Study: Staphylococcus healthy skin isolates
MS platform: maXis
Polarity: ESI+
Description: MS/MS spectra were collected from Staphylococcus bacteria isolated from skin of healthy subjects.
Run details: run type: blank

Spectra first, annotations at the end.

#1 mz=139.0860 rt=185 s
92.057 = 6, 96.079 = 3 (C6H10N+ loss of HNCO), 109.074 = 12 (C6H9N2+ loss of CH2O), 115.959 = 5, 121.050 = 7
121.077 = 16 (C7H9N2+ loss of H2O), 139.087 = 100 (C7H11N2O+ precursor)
#2 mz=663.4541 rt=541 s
80.944 = 3, 219.067 = 4, 251.049 = 7, 307.110 = 6, 308.099 = 3
327.078 = 17, 383.088 = 3, 383.139 = 30 (C22H24O4P+), 384.143 = 3, 439.109 = 3
439.202 = 31 (C26H32O4P+), 440.209 = 6, 495.263 = 35 (C30H40O4P+), 496.270 = 15, 497.270 = 6
551.247 = 3, 551.325 = 29 (C34H48O4P+), 552.333 = 19, 607.387 = 26 (C38H56O4P+ loss of C4H8), 608.385 = 11
609.373 = 7, 663.451 = 100 (C42H64O4P+ precursor)

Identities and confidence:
1 (139.0860): The ion is C7H11N2O+.
2 (663.4541): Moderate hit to Tris(2,4-di-tert-butylphenyl)phosphate, C(C)(C)(C)c1ccc(OP(=O)(Oc2ccc(C(C)(C)C)cc2C(C)(C)C)Oc2ccc(C(C)(C)C)cc2C(C)(C)C)c(C(C)(C)C)c1; C42H63O4P as [M+H]+. The formula is firmer than the structure.
